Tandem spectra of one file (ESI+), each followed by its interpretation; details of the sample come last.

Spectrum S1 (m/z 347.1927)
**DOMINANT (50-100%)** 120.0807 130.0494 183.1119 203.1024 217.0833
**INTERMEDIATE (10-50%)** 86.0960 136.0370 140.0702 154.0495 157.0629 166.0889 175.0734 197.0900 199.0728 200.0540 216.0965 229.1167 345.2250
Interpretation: Ion C14H27N4O6+, likely [M+H]+ of C14H26N4O6; structure open. Class: Polypeptides. (p = 0.91). Eluted at 0.5 min.
Fragment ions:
  86.0960 C5H12N+
  120.0807 C8H10N+
  130.0494 C5H8NO3+
  140.0702 C7H10NO2+
  154.0495 C7H8NO3+
  175.0734 C11H11O2+
  183.1119 C9H15N2O2+
  197.0900 C9H13N2O3+
  200.0540 C8H10NO5+
  203.1024 C8H15N2O4+
  216.0965 C8H14N3O4+
  229.1167 C10H17N2O4+

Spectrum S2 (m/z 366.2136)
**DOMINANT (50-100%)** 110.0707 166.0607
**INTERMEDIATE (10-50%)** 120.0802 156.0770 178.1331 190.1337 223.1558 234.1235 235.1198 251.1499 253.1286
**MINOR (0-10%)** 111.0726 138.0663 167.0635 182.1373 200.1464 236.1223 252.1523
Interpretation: Ion C17H28N5O4+, likely [M+H]+ of C17H27N5O4; structure open. (p = 1.00). Eluted at 0.5 min.
Chance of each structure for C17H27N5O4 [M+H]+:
  0.47 CC(C)CC(N)C(=O)NC(Cc1cnc[nH]1)C(=O)N1CCCC1C(=O)O
  0.11 CCC(C)C(N)C(=O)NC(Cc1cnc[nH]1)C(=O)N1CCCC1C(=O)O
  0.42 none of these
Fragment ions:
  110.0707 C5H8N3+
  120.0802 C8H10N+
  138.0663 C6H8N3O+
  156.0770 C6H10N3O2+
  166.0607 C7H8N3O2+
  178.1331 C10H16N3+
  190.1337 C11H16N3+
  234.1235 C12H16N3O2+
  251.1499 C12H19N4O2+
  253.1286 C11H17N4O3+

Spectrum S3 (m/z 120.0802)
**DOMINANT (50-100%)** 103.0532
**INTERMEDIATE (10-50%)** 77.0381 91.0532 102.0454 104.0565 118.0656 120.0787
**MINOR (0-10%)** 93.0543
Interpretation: The ion is C8H10N+. (p = 1.00). Eluted at 0.5 min.
Fragment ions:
  77.0381 C6H5+
  91.0532 C7H7+
  103.0532 C8H7+

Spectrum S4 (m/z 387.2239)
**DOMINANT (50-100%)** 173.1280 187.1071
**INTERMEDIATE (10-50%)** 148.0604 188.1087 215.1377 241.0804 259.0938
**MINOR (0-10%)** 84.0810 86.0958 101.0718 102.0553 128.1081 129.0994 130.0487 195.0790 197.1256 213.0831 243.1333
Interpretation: Ion C17H31N4O6+, likely [M+H]+ of C17H30N4O6; structure open. (p = 0.99). Eluted at 0.6 min.
Chance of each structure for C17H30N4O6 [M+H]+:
  0.08 CCC(C)C(NC(=O)C(N)CO)C(=O)N1CCCC1C(=O)NC(C)C(=O)O (in silico)
  0.07 CC(C)CC(NC(=O)C(N)CO)C(=O)N1CCCC1C(=O)NC(C)C(=O)O (in silico)
  0.03 CC(NC(=O)C1CCCN1C(=O)C(NC(=O)C(N)C(C)O)C(C)C)C(=O)O (in silico)
  0.82 none of these
Fragment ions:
  86.0958 C5H12N+
  101.0718 C4H9N2O+
  102.0553 C4H8NO2+
  130.0487 C5H8NO3+
  148.0604 C5H10NO4+
  173.1280 C8H17N2O2+
  187.1071 C8H15N2O3+
  195.0790 C14H11O+
  215.1377 C10H19N2O3+
  241.0804 C10H13N2O5+

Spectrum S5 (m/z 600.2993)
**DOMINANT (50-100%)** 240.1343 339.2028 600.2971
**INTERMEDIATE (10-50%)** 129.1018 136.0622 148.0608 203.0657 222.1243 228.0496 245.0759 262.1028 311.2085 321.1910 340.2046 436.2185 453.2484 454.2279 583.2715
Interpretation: Ion C25H42N7O10+, likely [M+H]+ of C25H41N7O10; structure open. Class: Peptidomimetics. (p = 0.98). Eluted at 0.7 min.
Chance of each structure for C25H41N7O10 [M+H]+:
  0.15 CC(C)C(NC(=O)C(CCCCN)NC(=O)C1CCC(=O)N1)C(=O)NC(CC(N)=O)C(=O)NC(CCC(=O)O)C(=O)O (in silico)
  0.85 none of these
Fragment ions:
  129.1018 C6H13N2O+
  454.2279 C20H32N5O7+
  583.2715 C25H39N6O10+
  600.2971 C25H42N7O10+ precursor

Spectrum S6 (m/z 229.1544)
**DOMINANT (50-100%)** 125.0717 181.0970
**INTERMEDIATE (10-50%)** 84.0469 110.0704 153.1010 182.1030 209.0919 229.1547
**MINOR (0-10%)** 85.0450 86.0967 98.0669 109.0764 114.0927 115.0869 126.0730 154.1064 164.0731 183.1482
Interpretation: The ion is C11H21N2O3+. Class: Carboxylic acids and derivatives. May be an in-source fragment. (p = 0.95). Eluted at 0.7 min.
Fragment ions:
  86.0967 C5H12N+
  109.0764 C6H9N2+
  115.0869 C5H11N2O+
  125.0717 C6H9N2O+
  153.1010 C8H13N2O+
  181.0970 C9H13N2O2+
  183.1482 C10H19N2O+
  229.1547 C11H21N2O3+ precursor

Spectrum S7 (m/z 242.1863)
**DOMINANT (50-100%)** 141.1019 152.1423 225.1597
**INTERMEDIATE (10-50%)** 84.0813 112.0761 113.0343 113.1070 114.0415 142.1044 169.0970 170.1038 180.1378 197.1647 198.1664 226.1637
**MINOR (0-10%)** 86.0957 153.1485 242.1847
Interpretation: Ion C12H24N3O2+, likely [M+H]+ of C12H23N3O2; structure open. (p = 0.84). Eluted at 0.7 min.
Chance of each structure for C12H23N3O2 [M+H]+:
  0.25 3-(4-aminobutyl)-6-(2-methylpropyl)piperazine-2,5-dione, CC(C)CC1NC(=O)C(CCCCN)NC1=O
  0.06 3-(4-aminobutyl)-6-[(2S)-butan-2-yl]piperazine-2,5-dione, CCC(C)C1NC(=O)C(CCCCN)NC1=O (in silico)
  0.69 none of these
Fragment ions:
  84.0813 C5H10N+
  86.0957 C5H12N+
  112.0761 C6H10NO+
  113.0343 C4H5N2O2+
  113.1070 C6H13N2+
  141.1019 C7H13N2O+
  152.1423 C10H18N+
  169.0970 C8H13N2O2+
  180.1378 C11H18NO+
  197.1647 C11H21N2O+
  225.1597 C12H21N2O2+
  242.1847 C12H24N3O2+ precursor

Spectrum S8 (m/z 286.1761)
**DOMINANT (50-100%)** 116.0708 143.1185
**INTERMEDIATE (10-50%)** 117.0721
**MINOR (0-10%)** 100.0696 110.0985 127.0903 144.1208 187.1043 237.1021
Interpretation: Ion C13H24N3O4+, likely [M+H]+ of C13H23N3O4; structure open. (p = 0.98). Eluted at 0.7 min.
Chance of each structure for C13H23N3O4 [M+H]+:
  0.14 Ala-Val-Pro, CC(N)C(=O)NC(C(=O)N1CCCC1C(=O)O)C(C)C
  0.13 Gly-Leu-Pro, CC(C)CC(NC(=O)CN)C(=O)N1CCCC1C(=O)O
  0.12 Gly-Ile-Pro, CCC(C)C(NC(=O)CN)C(=O)N1CCCC1C(=O)O
  0.09 CC(C)CC(N)C(=O)NCC(=O)N1CCCC1C(=O)O
  0.08 Val-Ala-Pro, CC(NC(=O)C(N)C(C)C)C(=O)N1CCCC1C(=O)O
  0.44 none of these
Fragment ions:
  116.0708 C5H10NO2+
  143.1185 C7H15N2O+

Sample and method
Organism: Staphylococcus aureus
Mass spectrometer: impact
This injection: method: positive polarity, MS2; medium: RPMI + 10% LB; time: 2.0 h; strain: TCH1516
Study: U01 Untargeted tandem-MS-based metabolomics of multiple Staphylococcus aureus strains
